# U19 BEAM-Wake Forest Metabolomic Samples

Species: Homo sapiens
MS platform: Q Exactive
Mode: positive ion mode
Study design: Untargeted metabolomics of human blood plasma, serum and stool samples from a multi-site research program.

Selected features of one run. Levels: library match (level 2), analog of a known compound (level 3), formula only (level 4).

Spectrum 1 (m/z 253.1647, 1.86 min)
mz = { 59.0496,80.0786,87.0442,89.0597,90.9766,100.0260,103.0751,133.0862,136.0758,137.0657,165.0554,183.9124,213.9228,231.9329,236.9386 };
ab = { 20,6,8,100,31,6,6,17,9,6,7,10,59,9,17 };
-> Ion C11H25O6+, likely [M+H]+ of C11H24O6; structure open. Class: Organooxygen compounds. Estimated probability 0.98.
Possible structures for C11H24O6 [M+H]+ (probability): OCCCOCCOCCOCCOCCO (in silico): 0.10 | 2,5,8,11,14-Pentaoxahexadecan-16-ol, COCCOCCOCCOCCOCCO: 0.05 | other: 0.85
Peaks: 133.0862: C6H13O3+ | 103.0751: C5H11O2+ | 89.0597: C4H9O2+ | 87.0442: C4H7O2+ | 59.0496: C3H7O+

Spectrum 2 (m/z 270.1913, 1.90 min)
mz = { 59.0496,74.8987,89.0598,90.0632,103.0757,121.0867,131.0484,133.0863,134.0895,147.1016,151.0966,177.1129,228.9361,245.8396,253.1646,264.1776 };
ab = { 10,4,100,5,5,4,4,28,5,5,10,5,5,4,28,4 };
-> Ion C11H28NO6+, likely [M+NH4]+ of C11H24O6; structure open. Estimated probability 0.96.
Possible structures for C11H24O6 [M+NH4]+ (probability): CC(CO)OCCOCCOCCOCCO (in silico): 0.10 | CC(O)COCCOCCOCCOCCO: 0.10 | 2,5,8,11,14-Pentaoxahexadecan-16-ol, COCCOCCOCCOCCOCCO: 0.07 | other: 0.73
Peaks: 253.1646: C11H25O6+ | 177.1129: C8H17O4+ | 151.0966: C6H15O4+ | 147.1016: C7H15O3+ | 133.0863: C6H13O3+ | 121.0867: C5H13O3+ | 103.0757: C5H11O2+ | 89.0598: C4H9O2+ | 59.0496: C3H7O+

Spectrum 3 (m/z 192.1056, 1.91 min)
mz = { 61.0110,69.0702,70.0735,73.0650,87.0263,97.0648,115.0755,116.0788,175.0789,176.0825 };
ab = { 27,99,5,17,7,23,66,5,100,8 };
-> The ion is C8H18NO2S+. Estimated probability 1.00.
Peaks: 175.0789: C8H15O2S+ | 115.0755: C6H11O2+ | 97.0648: C6H9O+ | 87.0263: C4H7S+ | 73.0650: C4H9O+ | 69.0702: C5H9+ | 61.0110: C2H5S+

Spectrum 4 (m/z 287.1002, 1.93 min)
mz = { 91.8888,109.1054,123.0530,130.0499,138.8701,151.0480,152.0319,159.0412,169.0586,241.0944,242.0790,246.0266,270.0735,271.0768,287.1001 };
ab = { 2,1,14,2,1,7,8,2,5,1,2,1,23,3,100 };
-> C13H16N2O4, seen as [M+Na]+. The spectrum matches Phenylacetylglutamine, NC(=O)CCC(NC(=O)Cc1ccccc1)C(=O)O (MSI level 2).
Peaks: 287.1001: precursor | 270.0735: C13H13NNaO4+ | 169.0586: C5H10N2NaO3+ | 152.0319: C5H7NNaO3+ | 151.0480: C5H8N2NaO2+ | 123.0530: C4H8N2NaO+

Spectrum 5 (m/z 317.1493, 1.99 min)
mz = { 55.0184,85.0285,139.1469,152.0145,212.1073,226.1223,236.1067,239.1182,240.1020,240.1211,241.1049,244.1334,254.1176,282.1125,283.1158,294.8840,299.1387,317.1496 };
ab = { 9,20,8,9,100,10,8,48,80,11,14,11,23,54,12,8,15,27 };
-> Best ion formula, uncertain: C17H21N2O4+. Estimated probability 0.66.
Peaks: 317.1496: precursor | 299.1387: C17H19N2O3+ | 282.1125: C17H16NO3+ | 254.1176: C16H16NO2+ | 244.1334: C15H18NO2+ | 240.1020: C15H14NO2+ | 239.1182: C15H15N2O+ | 236.1067: C16H14NO+ | 226.1223: C15H16NO+ | 212.1073: C14H14NO+ | 85.0285: C4H5O2+ | 55.0184: C3H3O+

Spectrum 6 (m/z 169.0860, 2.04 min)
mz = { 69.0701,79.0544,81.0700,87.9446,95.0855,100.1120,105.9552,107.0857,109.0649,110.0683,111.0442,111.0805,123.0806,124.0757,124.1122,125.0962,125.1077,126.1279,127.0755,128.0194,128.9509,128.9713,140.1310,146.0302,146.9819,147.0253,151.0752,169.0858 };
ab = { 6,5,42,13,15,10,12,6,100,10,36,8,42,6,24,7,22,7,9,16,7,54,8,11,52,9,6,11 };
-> Ion C9H13O3+, likely [M+H]+ of C9H12O3; structure open. Estimated probability 0.92.
Possible structures for C9H12O3 [M+H]+ (probability): 3-methyl-2-(3-oxobutyl)-2H-furan-5-one, CC(=O)CCC1OC(=O)C=C1C: 0.07 | 3,5-dimethyl-5-(2-oxopropyl)furan-2-one, CC(=O)CC1(C)C=C(C)C(=O)O1: 0.07 | CC(=O)CCC1=C(C)COC1=O (in silico): 0.05 | 2-(3-oxobutyl)cyclopentane-1,3-dione, CC(=O)CCC1C(=O)CCC1=O: 0.03 | other: 0.78
Peaks: 169.0858: precursor | 151.0752: C9H11O2+ | 127.0755: C7H11O2+ | 125.0962: C8H13O+ | 123.0806: C8H11O+ | 111.0805: C7H11O+ | 111.0442: C6H7O2+ | 109.0649: C7H9O+ | 107.0857: C8H11+ | 95.0855: C7H11+ | 81.0700: C6H9+ | 79.0544: C6H7+ | 69.0701: C5H9+

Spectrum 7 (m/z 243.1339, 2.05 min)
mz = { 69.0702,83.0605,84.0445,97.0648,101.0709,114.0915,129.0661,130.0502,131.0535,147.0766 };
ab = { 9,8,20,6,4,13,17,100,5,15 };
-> Ion C11H19N2O4+, likely [M+H]+ of C11H18N2O4; structure open. Estimated probability 0.74.
Peaks: 147.0766: C5H11N2O3+ | 130.0502: C5H8NO3+ | 129.0661: C5H9N2O2+ | 114.0915: C6H12NO+ | 101.0709: C4H9N2O+ | 97.0648: C6H9O+ | 84.0445: C4H6NO+ | 83.0605: C4H7N2+ | 69.0702: C5H9+

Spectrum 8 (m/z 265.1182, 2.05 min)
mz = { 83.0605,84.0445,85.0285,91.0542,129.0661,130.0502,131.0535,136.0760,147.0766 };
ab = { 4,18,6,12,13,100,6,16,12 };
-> [M+H]+, C13H16N2O4, NC(=O)CCC(NC(=O)Cc1ccccc1)C(=O)O, Phenylacetylglutamine [level 2].
Peaks: 147.0766: C5H11N2O3+ (piece *NC(CCC(N)=O)C(=O)O) | 136.0760: C8H10NO+ (piece *NC(=O)Cc1ccccc1) | 130.0502: C5H8NO3+ (piece *C(CCC(N)=O)C(=O)O) | 129.0661: C5H9N2O2+ | 91.0542: C7H7+ benzyl/tropylium | 84.0445: C4H6NO+ | 83.0605: C4H7N2+

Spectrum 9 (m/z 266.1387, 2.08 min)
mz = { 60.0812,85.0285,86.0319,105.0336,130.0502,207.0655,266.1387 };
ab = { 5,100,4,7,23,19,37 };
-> Tentative: Benzoyl-carnitine (C14H20NO4, [M]+), C[N+](C)(C)CC(CC(=O)O)OC(=O)c1ccccc1, or a close isomer.
Peaks: 266.1387: precursor | 207.0655: C11H11O4+ | 105.0336: C7H5O+ | 85.0285: C4H5O2+ | 60.0812: C3H10N+

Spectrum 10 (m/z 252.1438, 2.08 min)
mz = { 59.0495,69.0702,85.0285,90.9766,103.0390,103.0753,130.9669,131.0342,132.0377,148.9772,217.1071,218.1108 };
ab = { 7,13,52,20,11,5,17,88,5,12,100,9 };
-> Ion C10H22NO6+, likely [M+NH4]+ of C10H18O6; structure open. Estimated probability 0.97.
Peaks: 217.1071: C10H17O5+ | 131.0342: C5H7O4+ | 103.0753: C5H11O2+ | 103.0390: C4H7O3+ | 85.0285: C4H5O2+ | 69.0702: C5H9+ | 59.0495: C3H7O+

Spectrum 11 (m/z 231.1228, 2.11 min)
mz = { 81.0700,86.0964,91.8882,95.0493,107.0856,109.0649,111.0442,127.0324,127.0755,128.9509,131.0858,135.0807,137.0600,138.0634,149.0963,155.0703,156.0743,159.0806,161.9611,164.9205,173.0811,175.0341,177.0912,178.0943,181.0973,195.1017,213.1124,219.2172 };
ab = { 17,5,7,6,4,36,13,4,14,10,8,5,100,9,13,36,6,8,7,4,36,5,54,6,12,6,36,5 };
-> Ion C11H19O5+, likely [M+H]+ of C11H18O5; structure open. Estimated probability 0.84.
Peaks: 213.1124: C11H17O4+ | 195.1017: C11H15O3+ | 177.0912: C11H13O2+ | 173.0811: C8H13O4+ | 159.0806: C11H11O+ | 155.0703: C8H11O3+ | 149.0963: C10H13O+ | 137.0600: C8H9O2+ | 135.0807: C9H11O+ | 131.0858: C10H11+ | 127.0755: C7H11O2+ | 111.0442: C6H7O2+ | 109.0649: C7H9O+ | 107.0856: C8H11+ | 95.0493: C6H7O+ | 81.0700: C6H9+

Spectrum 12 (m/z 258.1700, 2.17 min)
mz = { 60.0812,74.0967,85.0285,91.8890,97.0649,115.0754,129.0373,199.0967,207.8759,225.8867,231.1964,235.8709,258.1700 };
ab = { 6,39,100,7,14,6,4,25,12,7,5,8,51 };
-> acylcarnitine; CAR 6:1; C13H23NO4; [M+H]+. The chain is known only by its carbons and double bonds.
Peaks: 258.1700: precursor | 199.0967: C10H15O4+ | 115.0754: C6H11O2+ | 97.0649: C6H9O+ | 85.0285: C4H5O2+ | 74.0967: C4H12N+ | 60.0812: C3H10N+

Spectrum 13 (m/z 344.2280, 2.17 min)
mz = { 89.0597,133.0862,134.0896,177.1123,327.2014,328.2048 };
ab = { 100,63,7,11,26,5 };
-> [M+NH4]+ of C14H30O8: heptaethylene glycol, OCCOCCOCCOCCOCCOCCOCCO, or an isomer much like it. Estimated probability 0.98.
Possible structures for C14H30O8 [M+NH4]+ (probability): heptaethylene glycol, OCCOCCOCCOCCOCCOCCOCCO: 0.48 | other: 0.52
Peaks: 327.2014: C14H31O8+ | 177.1123: C8H17O4+ | 133.0862: C6H13O3+ | 89.0597: C4H9O2+

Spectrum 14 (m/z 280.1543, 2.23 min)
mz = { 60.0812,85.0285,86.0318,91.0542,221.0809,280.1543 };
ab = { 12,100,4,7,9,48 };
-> [M]+ of Phenylacetyl-carnitine (C15H22NO4); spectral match. C[N+](C)(C)CC(CC(=O)O)OC(=O)Cc1ccccc1.
Peaks: 280.1543: precursor | 221.0809: C12H13O4+ (piece *CC(CC(=O)O)OC(=O)Cc1ccccc1) | 91.0542: C7H7+ benzyl/tropylium | 85.0285: C4H5O2+ acylcarnitine marker | 60.0812: C3H10N+ protonated trimethylamine

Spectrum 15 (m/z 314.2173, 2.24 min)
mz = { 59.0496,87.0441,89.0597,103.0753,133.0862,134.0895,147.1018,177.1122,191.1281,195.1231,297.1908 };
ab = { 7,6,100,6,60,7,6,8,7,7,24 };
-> Ion C13H32NO7+, likely [M+NH4]+ of C13H28O7; structure open. Class: Organooxygen compounds. Estimated probability 1.00.
Possible structures for C13H28O7 [M+NH4]+ (probability): hexaethylene glycol monomethyl ether, COCCOCCOCCOCCOCCOCCO: 0.30 | OCCCOCCOCCOCCOCCOCCO: 0.25 | CC(O)COCCOCCOCCOCCOCCO: 0.07 | other: 0.38
Peaks: 297.1908: C13H29O7+ | 195.1231: C8H19O5+ | 147.1018: C7H15O3+ | 133.0862: C6H13O3+ | 103.0753: C5H11O2+ | 89.0597: C4H9O2+ | 87.0441: C4H7O2+ | 59.0496: C3H7O+

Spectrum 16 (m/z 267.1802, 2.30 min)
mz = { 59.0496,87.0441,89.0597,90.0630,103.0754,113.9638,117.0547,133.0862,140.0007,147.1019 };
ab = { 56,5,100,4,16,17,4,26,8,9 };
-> Ion C12H27O6+, likely [M+H]+ of C12H26O6; structure open. Estimated probability 0.98.
Possible structures for C12H26O6 [M+H]+ (probability): CC(O)COCCOCCOCCOCC(C)O: 0.08 | CC(CO)OCCOCCOCCOC(C)CO: 0.05 | OCCCOCCOCCOCCOCCCO: 0.05 | CC(CO)OCC(C)OCCOCCOCCO (in silico): 0.04 | CC(O)COC(C)COCCOCCOCCO (in silico): 0.03 | other: 0.75
Peaks: 147.1019: C7H15O3+ | 133.0862: C6H13O3+ | 117.0547: C5H9O3+ | 103.0754: C5H11O2+ | 89.0597: C4H9O2+ | 87.0441: C4H7O2+ | 59.0496: C3H7O+

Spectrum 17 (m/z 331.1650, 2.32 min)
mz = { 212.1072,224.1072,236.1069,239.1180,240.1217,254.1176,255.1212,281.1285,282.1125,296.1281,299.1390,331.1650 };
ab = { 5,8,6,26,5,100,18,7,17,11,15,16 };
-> Ion C18H23N2O4+, likely [M+H]+ of C18H22N2O4; structure open. Estimated probability 0.82.
Peaks: 331.1650: precursor | 299.1390: C17H19N2O3+ | 296.1281: C18H18NO3+ | 282.1125: C17H16NO3+ | 281.1285: C17H17N2O2+ | 254.1176: C16H16NO2+ | 239.1180: C15H15N2O+ | 236.1069: C16H14NO+ | 224.1072: C15H14NO+ | 212.1072: C14H14NO+

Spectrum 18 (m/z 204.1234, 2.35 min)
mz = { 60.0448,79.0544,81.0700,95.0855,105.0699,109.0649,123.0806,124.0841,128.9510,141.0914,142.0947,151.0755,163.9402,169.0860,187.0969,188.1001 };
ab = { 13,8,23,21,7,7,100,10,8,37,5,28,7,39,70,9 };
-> Ion C9H18NO4+, likely [M+NH4]+ of C9H14O4; structure open. Estimated probability 0.96.
Peaks: 187.0969: C9H15O4+ | 169.0860: C9H13O3+ | 151.0755: C9H11O2+ | 141.0914: C8H13O2+ | 123.0806: C8H11O+ | 109.0649: C7H9O+ | 105.0699: C8H9+ | 95.0855: C7H11+ | 81.0700: C6H9+ | 79.0544: C6H7+

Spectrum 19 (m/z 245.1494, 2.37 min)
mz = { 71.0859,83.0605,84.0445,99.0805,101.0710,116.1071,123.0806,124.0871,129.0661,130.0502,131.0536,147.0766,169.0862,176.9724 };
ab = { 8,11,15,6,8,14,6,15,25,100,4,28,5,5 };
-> C11H20N2O4, [M+H]+, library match (level 2). SMILES C(CCCC)C(=O)NC(CCC(N)=O)C(=O)O.
Peaks: 147.0766: C5H11N2O3+ (piece *NC(CCC(N)=O)C(=O)O) | 130.0502: C5H8NO3+ (piece *C(CCC(N)=O)C(=O)O) | 129.0661: C5H9N2O2+ | 116.1071: C6H14NO+ (piece *NC(=O)CCCCC) | 101.0710: C4H9N2O+ | 99.0805: C6H11O+ (piece *C(=O)CCCCC) | 84.0445: C4H6NO+ | 83.0605: C4H7N2+ | 71.0859: C5H11+ (piece *CCCCC)

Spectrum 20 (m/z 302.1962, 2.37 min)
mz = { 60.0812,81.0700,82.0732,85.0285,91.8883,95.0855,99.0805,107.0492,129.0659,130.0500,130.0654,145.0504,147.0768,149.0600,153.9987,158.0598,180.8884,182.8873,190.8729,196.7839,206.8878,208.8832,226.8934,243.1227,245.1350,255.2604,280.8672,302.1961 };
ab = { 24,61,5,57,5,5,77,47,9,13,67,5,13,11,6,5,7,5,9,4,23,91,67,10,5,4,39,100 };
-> CAR 8:1;O, C15H27NO5, [M+H]+; acylcarnitine by its class-specific fragments.
Peaks: 302.1961: precursor | 243.1227: C12H19O5+ | 158.0598: C10H8NO+ | 149.0600: C9H9O2+ | 145.0504: C6H9O4+ | 130.0654: C9H8N+ | 130.0500: C5H8NO3+ | 107.0492: C7H7O+ | 99.0805: C6H11O+ | 95.0855: C7H11+ | 85.0285: C4H5O2+ | 81.0700: C6H9+ | 60.0812: C3H10N+

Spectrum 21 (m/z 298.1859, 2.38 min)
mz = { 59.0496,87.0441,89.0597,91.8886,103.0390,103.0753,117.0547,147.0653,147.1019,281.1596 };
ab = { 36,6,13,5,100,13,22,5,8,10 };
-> Ion C12H28NO7+, likely [M+NH4]+ of C12H24O7; structure open. Estimated probability 0.98.
Possible structures for C12H24O7 [M+NH4]+ (probability): COCCOCCOCCOCCOCC(=O)OC: 0.25 | COCCOCCOCCOCC(=O)OCCOC (in silico): 0.07 | other: 0.68
Peaks: 281.1596: C12H25O7+ | 147.1019: C7H15O3+ | 147.0653: C6H11O4+ | 117.0547: C5H9O3+ | 103.0753: C5H11O2+ | 103.0390: C4H7O3+ | 89.0597: C4H9O2+ | 87.0441: C4H7O2+ | 59.0496: C3H7O+

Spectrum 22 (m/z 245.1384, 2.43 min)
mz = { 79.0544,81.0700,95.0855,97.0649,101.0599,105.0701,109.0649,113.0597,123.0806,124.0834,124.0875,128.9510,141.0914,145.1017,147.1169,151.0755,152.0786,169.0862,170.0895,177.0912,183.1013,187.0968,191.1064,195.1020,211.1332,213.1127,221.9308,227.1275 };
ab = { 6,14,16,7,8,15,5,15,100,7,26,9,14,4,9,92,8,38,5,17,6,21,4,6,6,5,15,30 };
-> The ion is C12H21O5+. Estimated probability 1.00.
Peaks: 227.1275: C12H19O4+ | 213.1127: C11H17O4+ | 195.1020: C11H15O3+ | 191.1064: C12H15O2+ | 187.0968: C9H15O4+ | 183.1013: C10H15O3+ | 177.0912: C11H13O2+ | 169.0862: C9H13O3+ | 151.0755: C9H11O2+ | 147.1169: C11H15+ | 145.1017: C11H13+ | 141.0914: C8H13O2+ | 123.0806: C8H11O+ | 113.0597: C6H9O2+ | 109.0649: C7H9O+ | 105.0701: C8H9+ | 101.0599: C5H9O2+ | 97.0649: C6H9O+ | 95.0855: C7H11+ | 81.0700: C6H9+ | 79.0544: C6H7+
